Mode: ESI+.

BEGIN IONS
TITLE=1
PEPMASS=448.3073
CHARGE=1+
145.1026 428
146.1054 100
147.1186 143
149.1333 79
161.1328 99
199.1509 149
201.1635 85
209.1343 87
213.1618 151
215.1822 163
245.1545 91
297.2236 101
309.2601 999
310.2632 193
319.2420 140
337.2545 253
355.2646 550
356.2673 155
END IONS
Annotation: The ion is C26H42NO5+. Class: Steroids and steroid derivatives. Estimated probability 1.00. It comes off at 306 s.

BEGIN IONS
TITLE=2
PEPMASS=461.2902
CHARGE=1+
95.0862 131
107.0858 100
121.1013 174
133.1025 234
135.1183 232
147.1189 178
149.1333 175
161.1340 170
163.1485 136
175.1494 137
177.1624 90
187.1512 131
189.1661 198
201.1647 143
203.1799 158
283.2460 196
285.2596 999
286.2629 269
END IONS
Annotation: The ion is C27H41O6+. Class: Steroids and steroid derivatives. Estimated probability 1.00. It comes off at 306 s.
Possible structures for C27H44O8 [M+H-2H2O]+ (probability): Pregnanediol glucuronide, CC(O)C1CCC2C3CCC4CC(OC5OC(C(=O)O)C(O)C(O)C5O)CCC4(C)C3CCC12C 0.27 | not listed 0.73

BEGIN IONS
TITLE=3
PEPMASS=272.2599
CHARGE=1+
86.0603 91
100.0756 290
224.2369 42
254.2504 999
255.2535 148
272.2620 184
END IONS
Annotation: Likely formula C16H33NO2 ([M+H]+, ion C16H34NO2+). Estimated probability 0.81. It comes off at 324 s.
Possible structures for C16H33NO2 [M+H]+ (probability): CCCCCCCCCCCCN1CCOC(O)C1 (in silico) 0.11 | not listed 0.89

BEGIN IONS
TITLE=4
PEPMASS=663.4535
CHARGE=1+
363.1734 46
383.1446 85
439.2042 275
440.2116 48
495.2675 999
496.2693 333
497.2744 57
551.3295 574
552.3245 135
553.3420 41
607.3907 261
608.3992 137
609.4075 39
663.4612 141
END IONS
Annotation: Level 2: Tris(2,4-di-tert-butylphenyl)phosphate | C42H63O4P | [M+H]+ | CC(C)(C)c1ccc(OP(=O)(Oc2ccc(C(C)(C)C)cc2C(C)(C)C)Oc2ccc(C(C)(C)C)cc2C(C)(C)C)c(C(C)(C)C)c1. It comes off at 688 s.

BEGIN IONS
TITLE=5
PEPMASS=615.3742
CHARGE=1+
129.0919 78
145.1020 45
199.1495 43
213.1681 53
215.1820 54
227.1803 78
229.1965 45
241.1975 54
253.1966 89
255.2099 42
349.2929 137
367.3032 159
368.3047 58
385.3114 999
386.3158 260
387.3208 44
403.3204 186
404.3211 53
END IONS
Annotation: Likely formula C32H54O11 ([M+H]+, ion C32H55O11+). Class: Steroids and steroid derivatives. Estimated probability 0.93. It comes off at 284 s.

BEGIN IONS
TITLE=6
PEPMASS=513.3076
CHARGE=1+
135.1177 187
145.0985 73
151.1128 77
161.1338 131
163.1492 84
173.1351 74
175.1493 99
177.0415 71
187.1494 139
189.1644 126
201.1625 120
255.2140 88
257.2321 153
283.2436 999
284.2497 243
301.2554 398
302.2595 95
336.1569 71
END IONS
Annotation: Likely formula C27H44O9 ([M+H]+, ion C27H45O9+). Class: Steroids and steroid derivatives. Estimated probability 0.97. It comes off at 288 s.

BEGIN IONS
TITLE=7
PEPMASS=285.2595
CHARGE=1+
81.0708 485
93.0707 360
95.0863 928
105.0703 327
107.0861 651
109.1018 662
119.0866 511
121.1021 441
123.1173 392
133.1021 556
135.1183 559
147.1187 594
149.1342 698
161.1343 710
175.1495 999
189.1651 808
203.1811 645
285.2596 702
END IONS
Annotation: The ion is C21H33+. Estimated probability 1.00. It comes off at 305 s.
Possible structures (probability): pregnanediol, CC(O)C1CCC2C3CCC4CC(O)CCC4(C)C3CCC12C as [M+H-2H2O]+ 0.45 | 5alpha-pregnene-3beta-ol, C=CC1CCC2C3CCC4CC(O)CCC4(C)C3CCC12C as [M+H-H2O]+ 0.04 | not listed 0.51

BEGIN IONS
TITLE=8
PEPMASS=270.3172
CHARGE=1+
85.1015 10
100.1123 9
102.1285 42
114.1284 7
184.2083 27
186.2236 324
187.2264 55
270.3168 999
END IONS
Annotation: The ion is C18H40N+. Class: Organonitrogen compounds. Estimated probability 1.00. It comes off at 370 s.

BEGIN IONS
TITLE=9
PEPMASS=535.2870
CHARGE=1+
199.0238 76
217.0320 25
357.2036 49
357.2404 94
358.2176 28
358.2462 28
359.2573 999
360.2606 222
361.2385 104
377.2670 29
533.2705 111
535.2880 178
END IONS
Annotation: Likely formula C27H44O9 ([M+Na]+, ion C27H44NaO9+). Estimated probability 0.97. It comes off at 286 s.
Possible structures for C27H44O9 [M+Na]+ (probability): Pregnanetriol 3a-O-b-glucuronide, CC(O)C1(O)CCC2C3CCC4CC(OC5OC(C(=O)O)C(O)C(O)C5O)CCC4(C)C3CCC21C 0.09 | CC(O)C1CCC2C3CC(O)C4CC(OC5OC(C(=O)O)C(O)C(O)C5O)CCC4(C)C3CCC12C 0.04 | not listed 0.87

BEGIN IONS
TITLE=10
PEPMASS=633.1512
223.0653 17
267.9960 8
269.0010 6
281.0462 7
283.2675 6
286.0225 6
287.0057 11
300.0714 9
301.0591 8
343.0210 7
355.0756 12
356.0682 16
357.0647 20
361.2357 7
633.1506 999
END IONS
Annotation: Unknown. It comes off at 545 s.

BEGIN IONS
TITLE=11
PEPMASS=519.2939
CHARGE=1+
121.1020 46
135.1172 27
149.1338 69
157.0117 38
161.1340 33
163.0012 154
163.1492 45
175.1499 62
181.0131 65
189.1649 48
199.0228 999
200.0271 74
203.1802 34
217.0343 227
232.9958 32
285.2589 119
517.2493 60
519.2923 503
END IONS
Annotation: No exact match. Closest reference: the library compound, CC(CC(=O)O)C1CCC2C3C(O)CC4CC(OC5OC(C(=O)O)C(O)C(O)C5O)CCC4(C)C3CCC12C ([M+Na]+ 577.2983), shifted by -58.0055 (-C2H2O2). Ion C27H44NaO8+, neutral C27H44O8. The link is tentative. It comes off at 306 s.

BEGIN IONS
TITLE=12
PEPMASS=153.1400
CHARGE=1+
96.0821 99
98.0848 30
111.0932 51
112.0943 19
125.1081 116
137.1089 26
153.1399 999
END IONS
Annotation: The ion is C9H17N2+. Class: Azepanes. Estimated probability 1.00. It comes off at 727 s.

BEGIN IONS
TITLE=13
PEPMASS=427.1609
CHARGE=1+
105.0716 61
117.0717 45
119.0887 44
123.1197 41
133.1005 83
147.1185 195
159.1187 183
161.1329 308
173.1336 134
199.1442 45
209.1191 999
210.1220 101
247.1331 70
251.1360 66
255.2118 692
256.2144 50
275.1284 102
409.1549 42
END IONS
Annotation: The ion is C20H27O10+. Estimated probability 0.94. It comes off at 290 s.

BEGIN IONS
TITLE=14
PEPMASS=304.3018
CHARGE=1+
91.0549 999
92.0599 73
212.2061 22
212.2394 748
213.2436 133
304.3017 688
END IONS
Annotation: Benzododecinium, CCCCCCCCCCCC[N+](C)(C)Cc1ccccc1 or a close isomer (C21H38N, [M]+). Class: Benzene and substituted derivatives. Estimated probability 0.96. It comes off at 388 s.
Possible structures for C21H38N [M]+ (probability): Benzododecinium, CCCCCCCCCCCC[N+](C)(C)Cc1ccccc1 0.96 | not listed 0.04

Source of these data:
Species: Homo sapiens
Mass spectrometer: maXis
Preparation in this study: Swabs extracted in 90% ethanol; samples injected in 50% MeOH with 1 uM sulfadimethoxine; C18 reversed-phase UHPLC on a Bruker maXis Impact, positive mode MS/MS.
Treatment: before probiotic supplement
Clinical group: pregnant
Material: urine
Method: C18 RP-UHPLC, positive, Bruker maXis Impact
Study: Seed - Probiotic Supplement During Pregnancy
